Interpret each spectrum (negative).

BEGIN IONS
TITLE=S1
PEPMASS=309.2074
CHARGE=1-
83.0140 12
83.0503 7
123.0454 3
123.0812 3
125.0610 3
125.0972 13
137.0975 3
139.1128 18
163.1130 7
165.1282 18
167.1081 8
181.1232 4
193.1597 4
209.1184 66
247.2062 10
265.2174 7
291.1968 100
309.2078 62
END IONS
Fragments: 291.1968 C18H27O3-, 209.1184 C12H17O3-. Ion formula C18H29O4-; adduct and structure open. Estimated probability 1.00. CE 27.5.

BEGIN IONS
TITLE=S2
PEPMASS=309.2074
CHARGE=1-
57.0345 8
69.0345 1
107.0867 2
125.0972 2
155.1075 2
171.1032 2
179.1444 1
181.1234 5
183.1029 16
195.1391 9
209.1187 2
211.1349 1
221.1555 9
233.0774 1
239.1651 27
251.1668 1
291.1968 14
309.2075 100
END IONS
Peaks explained: 291.1968 C18H27O3-, 239.1651 C14H23O3-, 195.1391 C12H19O2-, 183.1029 C10H15O3-. Ion formula C18H29O4-; adduct and structure open. Estimated probability 1.00. CE 27.5.

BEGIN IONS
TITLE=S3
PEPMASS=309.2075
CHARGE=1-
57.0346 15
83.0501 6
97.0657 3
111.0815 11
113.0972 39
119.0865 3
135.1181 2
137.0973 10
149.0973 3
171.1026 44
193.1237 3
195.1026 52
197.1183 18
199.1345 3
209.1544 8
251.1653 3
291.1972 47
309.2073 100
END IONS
Main product ions: 291.1972 C18H27O3-, 197.1183 C11H17O3-, 195.1026 C11H15O3-, 171.1026 C9H15O3-, 113.0972 C7H13O-, 57.0346 C3H5O-. Ion formula C18H29O4-; adduct and structure open. Class: Fatty Acyls. Estimated probability 1.00. CE 27.5.

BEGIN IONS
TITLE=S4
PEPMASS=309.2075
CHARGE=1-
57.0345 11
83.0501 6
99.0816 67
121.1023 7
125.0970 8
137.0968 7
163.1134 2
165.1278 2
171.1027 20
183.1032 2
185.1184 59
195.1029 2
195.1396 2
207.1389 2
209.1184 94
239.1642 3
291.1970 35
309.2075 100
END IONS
Fragments: 209.1184 C12H17O3-, 185.1184 C10H17O3-, 99.0816 C6H11O-. Ion formula C18H29O4-; adduct and structure open. Estimated probability 1.00. CE 27.5.

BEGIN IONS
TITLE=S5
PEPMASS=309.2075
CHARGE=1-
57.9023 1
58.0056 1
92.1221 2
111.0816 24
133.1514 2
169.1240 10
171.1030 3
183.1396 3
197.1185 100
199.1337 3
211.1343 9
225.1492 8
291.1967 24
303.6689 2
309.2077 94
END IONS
Main product ions: 291.1967 C18H27O3-, 197.1185 C11H17O3-. Ion formula C18H29O4-; adduct and structure open. Estimated probability 1.00. CE 27.5.

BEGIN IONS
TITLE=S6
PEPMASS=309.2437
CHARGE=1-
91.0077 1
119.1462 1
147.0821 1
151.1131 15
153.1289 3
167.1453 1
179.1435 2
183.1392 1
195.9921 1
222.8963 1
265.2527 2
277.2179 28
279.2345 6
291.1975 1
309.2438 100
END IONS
Ion C19H33O3-, likely [M-H]- of C19H34O3; structure open. Class: Fatty Acyls. Estimated probability 0.95. CE 27.5.

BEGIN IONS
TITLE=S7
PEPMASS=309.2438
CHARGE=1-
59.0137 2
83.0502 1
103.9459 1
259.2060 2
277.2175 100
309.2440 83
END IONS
Ion C19H33O3-, likely [M-H]- of C19H34O3; structure open. Estimated probability 0.94. CE 27.5.
Ranked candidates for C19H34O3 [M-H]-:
- 13-methoxyoctadeca-9,11-dienoic acid, CCCCCC(C=CC=CCCCCCCCC(=O)O)OC 13%
- COC(C)(C)CCCC(C)CC=CC(C)=C(C(=O)O)C(C)C 4%
- 2-methoxyoctadeca-9,12-dienoic acid, CCCCCC=CCC=CCCCCCCC(OC)C(=O)O 4%
- not listed 79%

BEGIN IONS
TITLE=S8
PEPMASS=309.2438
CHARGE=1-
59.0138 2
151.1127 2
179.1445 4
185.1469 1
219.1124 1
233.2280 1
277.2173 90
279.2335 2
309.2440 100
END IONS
Main product ions: 277.2173 C18H29O2-, 179.1445 C12H19O-. Ion C19H33O3-, likely [M-H]- of C19H34O3; structure open. Estimated probability 0.87. CE 27.5.

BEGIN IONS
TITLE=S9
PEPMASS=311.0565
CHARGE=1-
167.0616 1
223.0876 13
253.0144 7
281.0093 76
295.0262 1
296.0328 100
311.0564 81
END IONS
Ion C17H11O6-, likely [M-H]- of C17H12O6; structure open. Estimated probability 1.00. CE 27.5.

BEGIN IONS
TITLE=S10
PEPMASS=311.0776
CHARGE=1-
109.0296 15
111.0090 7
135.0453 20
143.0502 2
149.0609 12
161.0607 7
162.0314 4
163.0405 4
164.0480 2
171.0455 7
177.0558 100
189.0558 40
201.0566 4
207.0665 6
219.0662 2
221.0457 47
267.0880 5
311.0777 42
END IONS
Ion C14H15O8-, likely [M-H]- of C14H16O8; structure open. Estimated probability 0.74. CE 27.5.

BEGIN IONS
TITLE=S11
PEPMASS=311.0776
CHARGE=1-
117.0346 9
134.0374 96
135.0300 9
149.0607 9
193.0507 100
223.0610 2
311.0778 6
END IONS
Peaks explained: 193.0507 C10H9O4-, 149.0607 C9H9O2-, 135.0300 C4H7O5-, 117.0346 C8H5O-. Ion C14H15O8-, likely [M-H]- of C14H16O8; structure open. Estimated probability 1.00. CE 27.5.
Ranked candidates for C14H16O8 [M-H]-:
- COc1cc(C=CC(=O)OC(C(=O)O)C(O)CO)ccc1O (in silico) 9%
- COc1cc(C=CC(=O)OC(CO)C(O)C(=O)O)ccc1O (in silico) 5%
- COc1cc(C=CC(=O)OCC(O)C(O)C(=O)O)ccc1O (in silico) 3%
- not listed 83%

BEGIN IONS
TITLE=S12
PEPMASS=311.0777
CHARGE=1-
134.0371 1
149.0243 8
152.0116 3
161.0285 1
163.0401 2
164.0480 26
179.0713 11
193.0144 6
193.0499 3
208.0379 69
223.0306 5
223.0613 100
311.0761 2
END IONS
Peaks explained: 223.0613 C11H11O5-, 193.0144 C9H5O5-, 179.0713 C10H11O3-, 149.0243 C8H5O3-. Ion C14H15O8-, likely [M-H]- of C14H16O8; structure open. Class: Cinnamic acids and derivatives. Estimated probability 0.98. CE 27.5.
Ranked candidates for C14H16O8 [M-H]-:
- COc1cc(C=CC(=O)O)cc(OC)c1OC(=O)C(O)CO (in silico) 10%
- COc1cc(C=CC(=O)OCC(O)C(=O)O)cc(OC)c1O (in silico) 3%
- not listed 87%

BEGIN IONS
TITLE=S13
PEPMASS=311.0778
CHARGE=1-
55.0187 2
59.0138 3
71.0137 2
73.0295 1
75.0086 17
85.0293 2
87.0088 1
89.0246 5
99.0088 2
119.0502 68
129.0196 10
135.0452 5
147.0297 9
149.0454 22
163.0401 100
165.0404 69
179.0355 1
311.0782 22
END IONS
Main product ions: 165.0404 C5H9O6-, 163.0401 C9H7O3-. Ion C14H15O8-, likely [M-H]- of C14H16O8; structure open. Class: Cinnamic acids and derivatives. Estimated probability 1.00. CE 27.5.

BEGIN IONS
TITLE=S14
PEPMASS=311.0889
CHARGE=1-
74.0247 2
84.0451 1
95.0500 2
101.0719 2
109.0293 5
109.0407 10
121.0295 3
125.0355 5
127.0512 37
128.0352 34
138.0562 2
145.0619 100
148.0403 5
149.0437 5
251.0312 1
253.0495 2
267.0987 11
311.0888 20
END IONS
Main product ions: 267.0987 C12H15N2O5-, 145.0619 C5H9N2O3-, 128.0352 C5H6NO3-, 127.0512 C5H7N2O2-, 125.0355 C5H5N2O2-, 109.0407 C5H5N2O-. Ion C13H15N2O7-, likely [M-H]- of C13H16N2O7; structure open. Class: Carboxylic acids and derivatives. Estimated probability 0.98. CE 27.5.

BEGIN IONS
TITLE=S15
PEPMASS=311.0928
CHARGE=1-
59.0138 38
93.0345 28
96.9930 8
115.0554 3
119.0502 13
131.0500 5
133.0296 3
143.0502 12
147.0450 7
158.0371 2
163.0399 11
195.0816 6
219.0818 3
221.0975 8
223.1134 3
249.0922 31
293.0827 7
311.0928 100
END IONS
Assigned ions: 249.0922 C17H13O2-, 93.0345 C6H5O-, 59.0138 C2H3O2-. Ion C18H15O5-, likely [M-H]- of C18H16O5; structure open. Estimated probability 0.99. CE 27.5.

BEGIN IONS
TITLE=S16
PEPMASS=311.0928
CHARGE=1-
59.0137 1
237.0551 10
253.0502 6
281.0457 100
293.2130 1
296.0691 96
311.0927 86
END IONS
Peaks explained: 281.0457 C16H9O5-, 253.0502 C15H9O4-, 237.0551 C15H9O3-. Ion formula C18H15O5-; adduct and structure open. Estimated probability 1.00. CE 27.5.

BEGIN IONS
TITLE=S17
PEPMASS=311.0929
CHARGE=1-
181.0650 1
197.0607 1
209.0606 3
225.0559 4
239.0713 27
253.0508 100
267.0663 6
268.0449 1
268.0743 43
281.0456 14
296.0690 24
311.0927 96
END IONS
Ion C18H15O5-, likely [M-H]- of C18H16O5; structure open. Estimated probability 0.99. CE 27.5.
Ranked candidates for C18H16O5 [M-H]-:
- 1-Hydroxy-6,8-dimethoxy-2,3-dimethylanthracene-9,10-dione, COc1cc(OC)c2c(c1)C(=O)c1cc(C)c(C)c(O)c1C2=O 16%
- 10-hydroxy-2,5-dimethoxy-3,7-dimethylanthracene-1,4-dione, COC1=C(C)C(=O)c2c(cc3cc(C)cc(OC)c3c2O)C1=O 5%
- 10-hydroxy-5,7-dimethoxy-2,3-dimethylanthracene-1,4-dione, COc1cc(OC)c2c(O)c3c(cc2c1)C(=O)C(C)=C(C)C3=O 3%
- not listed 76%

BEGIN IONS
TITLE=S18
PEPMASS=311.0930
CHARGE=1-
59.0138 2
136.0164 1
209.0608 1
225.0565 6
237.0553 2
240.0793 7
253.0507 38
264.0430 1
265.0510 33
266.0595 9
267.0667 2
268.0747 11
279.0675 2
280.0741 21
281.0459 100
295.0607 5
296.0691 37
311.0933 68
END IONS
Fragments: 295.0607 C17H11O5-, 281.0459 C16H9O5-, 265.0510 C16H9O4-, 253.0507 C15H9O4-, 225.0565 C14H9O3-. Ion C18H15O5-, likely [M-H]- of C18H16O5; structure open. Estimated probability 0.99. CE 27.5.

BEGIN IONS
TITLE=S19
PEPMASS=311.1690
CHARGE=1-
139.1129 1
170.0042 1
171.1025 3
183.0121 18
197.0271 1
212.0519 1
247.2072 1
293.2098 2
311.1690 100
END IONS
Assigned ions: 183.0121 C8H7O3S-, 171.1025 C9H15O3-, 139.1129 C9H15O-. Ion C17H27O3S-, likely [M-H]- of C17H28O3S; structure open. Class: Benzene and substituted derivatives. Estimated probability 0.99. CE 27.5.
Ranked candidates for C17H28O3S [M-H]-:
- 4-undecan-4-ylbenzenesulfonic acid, CCCCCCCC(CCC)c1ccc(S(=O)(=O)O)cc1 (in silico) 21%
- 4-undecylbenzenesulfonic acid, CCCCCCCCCCCc1ccc(S(=O)(=O)O)cc1 6%
- not listed 73%

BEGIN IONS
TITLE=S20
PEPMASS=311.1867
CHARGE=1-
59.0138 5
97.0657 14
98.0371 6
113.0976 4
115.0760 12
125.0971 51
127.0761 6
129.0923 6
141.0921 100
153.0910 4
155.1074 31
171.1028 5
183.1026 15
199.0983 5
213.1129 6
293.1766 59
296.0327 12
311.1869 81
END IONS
Fragments: 293.1766 C17H25O4-, 141.0921 C8H13O2-, 125.0971 C8H13O-. Ion C17H27O5-, likely [M-H]- of C17H28O5; structure open. Estimated probability 0.84. CE 27.5.

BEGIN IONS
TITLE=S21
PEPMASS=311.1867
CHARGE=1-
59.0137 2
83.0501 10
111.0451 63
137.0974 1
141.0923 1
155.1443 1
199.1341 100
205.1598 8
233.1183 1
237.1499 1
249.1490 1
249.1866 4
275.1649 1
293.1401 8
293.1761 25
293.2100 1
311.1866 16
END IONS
Peaks explained: 293.1761 C17H25O4-, 205.1598 C14H21O-, 199.1341 C11H19O3-, 111.0451 C6H7O2-, 83.0501 C5H7O-. Ion formula C17H27O5-; adduct and structure open. Estimated probability 1.00. CE 27.5.

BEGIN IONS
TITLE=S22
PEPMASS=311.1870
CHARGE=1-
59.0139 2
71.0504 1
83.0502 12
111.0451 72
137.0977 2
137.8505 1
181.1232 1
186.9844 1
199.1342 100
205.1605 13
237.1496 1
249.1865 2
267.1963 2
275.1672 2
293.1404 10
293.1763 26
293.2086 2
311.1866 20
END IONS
Main product ions: 199.1342 C11H19O3-, 111.0451 C6H7O2-. Ion formula C17H27O5-; adduct and structure open. Estimated probability 1.00. CE 27.5.

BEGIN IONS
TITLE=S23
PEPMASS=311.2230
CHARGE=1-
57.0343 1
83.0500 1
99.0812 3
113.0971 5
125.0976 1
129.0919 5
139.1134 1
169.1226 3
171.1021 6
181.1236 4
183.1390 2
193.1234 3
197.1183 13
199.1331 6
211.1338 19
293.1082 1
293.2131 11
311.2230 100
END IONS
Fragment formulas: 293.2131 C18H29O3-, 211.1338 C12H19O3-, 197.1183 C11H17O3-, 171.1021 C9H15O3-. Ion formula C18H31O4-; adduct and structure open. Estimated probability 1.00. CE 27.5.

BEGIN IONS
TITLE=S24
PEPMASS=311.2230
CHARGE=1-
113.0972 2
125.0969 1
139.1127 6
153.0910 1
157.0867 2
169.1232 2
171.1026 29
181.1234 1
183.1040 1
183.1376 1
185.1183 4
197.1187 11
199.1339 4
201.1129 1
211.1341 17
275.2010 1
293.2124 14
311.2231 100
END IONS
Peaks explained: 293.2124 C18H29O3-, 211.1341 C12H19O3-, 197.1187 C11H17O3-, 185.1183 C10H17O3-, 171.1026 C9H15O3-, 139.1127 C9H15O-. Ion formula C18H31O4-; adduct and structure open. Estimated probability 1.00. CE 27.5.

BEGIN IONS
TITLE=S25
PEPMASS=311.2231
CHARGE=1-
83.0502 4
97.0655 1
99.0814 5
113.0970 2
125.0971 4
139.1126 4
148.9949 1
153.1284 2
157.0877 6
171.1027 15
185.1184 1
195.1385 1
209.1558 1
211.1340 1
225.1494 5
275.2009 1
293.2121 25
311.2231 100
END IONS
Fragment formulas: 293.2121 C18H29O3-, 171.1027 C9H15O3-, 157.0877 C8H13O3-. Ion formula C18H31O4-; adduct and structure open. Class: Fatty Acyls. Estimated probability 1.00. CE 27.5.

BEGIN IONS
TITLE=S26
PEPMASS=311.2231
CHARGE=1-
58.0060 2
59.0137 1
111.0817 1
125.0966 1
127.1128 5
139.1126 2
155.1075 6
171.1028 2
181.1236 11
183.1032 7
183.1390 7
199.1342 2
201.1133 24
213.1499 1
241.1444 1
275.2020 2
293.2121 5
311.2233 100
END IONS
Fragments: 201.1133 C10H17O4-, 183.1390 C11H19O2-, 183.1032 C10H15O3-, 181.1236 C11H17O2-, 155.1075 C9H15O2-, 127.1128 C8H15O-. Ion formula C18H31O4-; adduct and structure open. Estimated probability 1.00. CE 27.5.

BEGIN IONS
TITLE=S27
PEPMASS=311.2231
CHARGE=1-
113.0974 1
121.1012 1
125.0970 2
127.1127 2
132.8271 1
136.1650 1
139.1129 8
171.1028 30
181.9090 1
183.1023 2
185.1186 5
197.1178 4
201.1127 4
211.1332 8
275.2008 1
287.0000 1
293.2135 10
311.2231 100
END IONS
Ion formula C18H31O4-; adduct and structure open. Estimated probability 1.00. CE 27.5.

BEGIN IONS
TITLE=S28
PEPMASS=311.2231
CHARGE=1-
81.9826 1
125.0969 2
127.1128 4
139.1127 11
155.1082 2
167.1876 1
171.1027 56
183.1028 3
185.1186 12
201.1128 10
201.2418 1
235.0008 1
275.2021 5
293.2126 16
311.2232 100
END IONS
Assigned ions: 293.2126 C18H29O3-, 185.1186 C10H17O3-, 171.1027 C9H15O3-, 139.1127 C9H15O-. Ion formula C18H31O4-; adduct and structure open. Estimated probability 1.00. CE 27.5.

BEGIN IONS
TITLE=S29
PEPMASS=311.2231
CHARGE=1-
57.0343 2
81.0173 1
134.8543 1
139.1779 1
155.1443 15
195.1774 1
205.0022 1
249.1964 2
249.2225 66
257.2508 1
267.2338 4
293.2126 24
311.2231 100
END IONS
Fragments: 293.2126 C18H29O3-, 267.2338 C17H31O2-, 249.2225 C17H29O-, 155.1443 C10H19O-. Ion formula C18H31O4-; adduct and structure open. Class: Fatty Acyls. Estimated probability 1.00. CE 27.5.

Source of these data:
Organism listed for the study: Coptis chinensis
MS platform: Q Exactive
Project: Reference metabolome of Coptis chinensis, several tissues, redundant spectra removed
